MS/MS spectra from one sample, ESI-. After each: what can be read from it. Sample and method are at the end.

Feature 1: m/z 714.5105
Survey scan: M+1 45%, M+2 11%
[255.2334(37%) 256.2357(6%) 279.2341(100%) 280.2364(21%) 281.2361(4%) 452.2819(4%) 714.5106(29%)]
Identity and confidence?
Likely formula C39H74NO8P ([M-H]-, ion C39H73NO8P-). Likely class: Glycerophospholipids. tR 4.2 min. CE 20.
Peak formulas, by exact mass: 255.2334: C16H31O2-; 279.2341: C18H31O2-; 714.5106: precursor

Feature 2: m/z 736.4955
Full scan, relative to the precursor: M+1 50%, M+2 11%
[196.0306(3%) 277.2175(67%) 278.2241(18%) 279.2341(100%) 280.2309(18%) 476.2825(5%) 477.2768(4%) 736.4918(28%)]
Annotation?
Likely formula C41H72NO8P ([M-H]-, ion C41H71NO8P-). Likely class: Glycerophospholipids. tR 3.9 min. CE 20.
Peak formulas, by exact mass: 277.2175: C18H29O2-; 279.2341: C18H31O2-; 280.2309: C17H30NO2-; 476.2825: C23H43NO7P-; 736.4918: precursor

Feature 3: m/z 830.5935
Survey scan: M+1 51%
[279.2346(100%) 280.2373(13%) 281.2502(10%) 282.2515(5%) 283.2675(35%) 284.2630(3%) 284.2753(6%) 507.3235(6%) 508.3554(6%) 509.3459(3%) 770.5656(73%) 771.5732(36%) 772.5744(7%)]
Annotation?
phosphatidylcholine; PC 18:0_18:2; C44H84NO8P; [M+HCOO]-. tR 4.6 min. CE 20.
Peak formulas, by exact mass: 279.2346: C18H31O2-; 281.2502: C18H33O2-; 508.3554: C29H51NO4P-; 770.5656: C43H81NO8P- loss of C2H4O2

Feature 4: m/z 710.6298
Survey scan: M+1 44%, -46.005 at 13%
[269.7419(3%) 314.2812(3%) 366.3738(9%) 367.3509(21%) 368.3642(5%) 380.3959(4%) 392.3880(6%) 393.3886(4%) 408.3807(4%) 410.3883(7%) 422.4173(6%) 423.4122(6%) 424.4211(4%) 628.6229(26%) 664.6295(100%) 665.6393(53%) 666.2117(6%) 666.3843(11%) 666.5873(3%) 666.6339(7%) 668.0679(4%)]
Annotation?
Ion formula C43H84NO6-; adduct and structure open. tR 5.9 min. CE 20.
Peak formulas, by exact mass: 366.3738: C24H48NO-; 392.3880: C26H50NO-; 628.6229: C39H82NO4- loss of C4H2O2; 664.6295: C42H82NO4- loss of CH2O2

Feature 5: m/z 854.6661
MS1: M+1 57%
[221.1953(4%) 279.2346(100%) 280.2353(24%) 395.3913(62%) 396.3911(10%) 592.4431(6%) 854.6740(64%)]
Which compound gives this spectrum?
phosphatidylethanolamine; PE 18:2_26:0; C49H94NO8P; [M-H]-. tR 6.5 min. CE 20.
Peak formulas, by exact mass: 279.2346: C18H31O2-; 395.3913: C26H51O2-; 854.6740: precursor

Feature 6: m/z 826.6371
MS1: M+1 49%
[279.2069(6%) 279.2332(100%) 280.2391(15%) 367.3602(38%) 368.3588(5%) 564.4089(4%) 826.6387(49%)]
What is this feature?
Ion formula C47H89NO8P-; adduct and structure open. Likely class: Glycerophospholipids. tR 6.0 min. CE 20.
Peak formulas, by exact mass: 279.2332: C18H31O2-; 367.3602: C24H47O2-; 564.4089: C29H59NO7P-; 826.6387: precursor

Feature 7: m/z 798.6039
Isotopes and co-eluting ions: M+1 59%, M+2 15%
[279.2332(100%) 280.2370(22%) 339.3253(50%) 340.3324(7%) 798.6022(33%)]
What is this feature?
phosphatidylethanolamine; PE 18:2_22:0; C45H86NO8P; [M-H]-. tR 5.5 min. CE 20.
Peak formulas, by exact mass: 279.2332: C18H31O2-; 339.3253: C22H43O2-; 798.6022: precursor

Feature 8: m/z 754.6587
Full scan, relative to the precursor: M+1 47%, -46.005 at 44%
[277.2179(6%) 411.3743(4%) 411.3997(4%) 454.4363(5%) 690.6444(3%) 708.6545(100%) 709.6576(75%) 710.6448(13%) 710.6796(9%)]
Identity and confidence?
Ion formula C45H88NO7-; adduct and structure open. Likely class: Sphingolipids. tR 6.2 min. CE 20.
Peak formulas, by exact mass: 277.2179: C18H29O2-; 708.6545: C44H86NO5- loss of CH2O2

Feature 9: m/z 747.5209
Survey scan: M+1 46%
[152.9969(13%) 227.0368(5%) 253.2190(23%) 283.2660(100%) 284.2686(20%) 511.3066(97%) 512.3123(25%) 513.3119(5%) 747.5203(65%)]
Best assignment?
[M-H]- of PG 16:1_18:0, C40H77O10P (rule-based lipid annotation). tR 4.2 min. CE 20.
Peak formulas, by exact mass: 152.9969: C3H6O5P-; 227.0368: C13H7O4-; 253.2190: C16H29O2-; 283.2660: C18H35O2-; 511.3066: C24H48O9P-; 747.5203: precursor

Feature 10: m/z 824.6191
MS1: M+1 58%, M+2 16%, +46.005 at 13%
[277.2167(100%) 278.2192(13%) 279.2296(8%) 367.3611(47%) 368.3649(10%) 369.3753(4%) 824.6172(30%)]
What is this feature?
Likely formula C47H88NO8P ([M-H]-, ion C47H87NO8P-). Likely class: Glycerophospholipids. tR 5.8 min. CE 20.
Peak formulas, by exact mass: 277.2167: C18H29O2-; 367.3611: C24H47O2-; 824.6172: precursor

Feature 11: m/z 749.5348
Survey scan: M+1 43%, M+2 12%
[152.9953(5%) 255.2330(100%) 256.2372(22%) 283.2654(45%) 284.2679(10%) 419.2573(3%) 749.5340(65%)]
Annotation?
Level 3: PG 16:0_18:0 | C40H79O10P | [M-H]-. Branching and the place of the chain on the backbone are not determined. tR 4.3 min. CE 20.
Peak formulas, by exact mass: 152.9953: C3H6O5P-; 255.2330: C16H31O2-; 283.2654: C18H35O2-; 749.5340: precursor

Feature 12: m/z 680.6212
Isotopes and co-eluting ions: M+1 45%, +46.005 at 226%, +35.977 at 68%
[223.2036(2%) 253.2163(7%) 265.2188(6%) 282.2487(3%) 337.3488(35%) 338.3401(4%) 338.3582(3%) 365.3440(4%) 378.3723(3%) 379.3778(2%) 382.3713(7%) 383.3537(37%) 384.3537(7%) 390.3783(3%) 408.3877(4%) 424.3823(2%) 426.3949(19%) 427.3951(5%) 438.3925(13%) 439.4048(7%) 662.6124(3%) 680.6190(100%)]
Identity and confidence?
Ion formula C42H82NO5-; adduct and structure open. Likely class: Sphingolipids. tR 5.7 min. CE 20.
Peak formulas, by exact mass: 253.2163: C16H29O2-; 265.2188: C17H29O2-; 337.3488: C23H45O-; 365.3440: C24H45O2-; 378.3723: C25H48NO-; 382.3713: C24H48NO2-; 383.3537: C24H47O3-; 408.3877: C26H50NO2-; 424.3823: C26H50NO3-; 426.3949: C26H52NO3-; 438.3925: C27H52NO3-; 662.6124: C42H80NO4- loss of H2O; 680.6190: precursor

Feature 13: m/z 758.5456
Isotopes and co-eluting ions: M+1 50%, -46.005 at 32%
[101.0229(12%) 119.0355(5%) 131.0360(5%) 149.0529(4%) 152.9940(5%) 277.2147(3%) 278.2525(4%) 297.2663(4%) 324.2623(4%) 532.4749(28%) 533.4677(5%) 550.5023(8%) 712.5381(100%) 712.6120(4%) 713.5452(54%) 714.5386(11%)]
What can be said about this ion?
[M+HCOO]- of C40H75NO9. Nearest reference: HexCer 34:2;O3; the fit is partial. Belongs to hexosylceramide. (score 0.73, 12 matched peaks). tR 3.8 min. CE 20.
Peak formulas, by exact mass: 119.0355: C4H7O4-; 532.4749: C34H62NO3-; 712.5381: C40H74NO9- loss of CH2O2

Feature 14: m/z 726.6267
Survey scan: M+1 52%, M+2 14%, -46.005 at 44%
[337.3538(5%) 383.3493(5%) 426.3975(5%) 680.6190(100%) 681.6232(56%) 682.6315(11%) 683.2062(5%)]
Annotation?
Ion formula C43H84NO7-; adduct and structure open. Likely class: Sphingolipids. tR 5.7 min. CE 20.
Peak formulas, by exact mass: 426.3975: C26H52NO3-; 680.6190: C42H82NO5- loss of CH2O2; 682.6315: C42H84NO5- loss of CO2

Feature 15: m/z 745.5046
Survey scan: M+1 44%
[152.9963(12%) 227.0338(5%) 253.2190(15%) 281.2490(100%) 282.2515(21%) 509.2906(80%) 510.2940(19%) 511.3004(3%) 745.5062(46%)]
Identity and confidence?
Lipid: PG 16:1_18:1 (C40H75O10P, [M-H]-). Double-bond positions are not determined. tR 3.9 min. CE 20.
Peak formulas, by exact mass: 152.9963: C3H6O5P-; 253.2190: C16H29O2-; 281.2490: C18H33O2-; 509.2906: C24H46O9P-; 745.5062: precursor

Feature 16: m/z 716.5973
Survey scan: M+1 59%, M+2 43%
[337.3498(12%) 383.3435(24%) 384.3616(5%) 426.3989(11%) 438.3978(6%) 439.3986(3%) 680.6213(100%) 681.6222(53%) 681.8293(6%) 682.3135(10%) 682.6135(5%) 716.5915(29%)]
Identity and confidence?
Likely formula C42H83NO5 ([M+Cl]-, ion C42H83ClNO5-). Likely class: Sphingolipids. tR 5.7 min. CE 20.
Peak formulas, by exact mass: 337.3498: C23H45O-; 383.3435: C25H48Cl-; 426.3989: C26H52NO3-; 438.3978: C27H52NO3-; 680.6213: C42H82NO5- loss of HCl; 716.5915: precursor

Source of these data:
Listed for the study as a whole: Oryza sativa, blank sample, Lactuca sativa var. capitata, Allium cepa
Instrument: Waters Xevo G2 Q-Tof
Sample: tissue: leaf, stem; organism: Benincasa hispida; growth med: soil (promix and vermiculite)
Dataset: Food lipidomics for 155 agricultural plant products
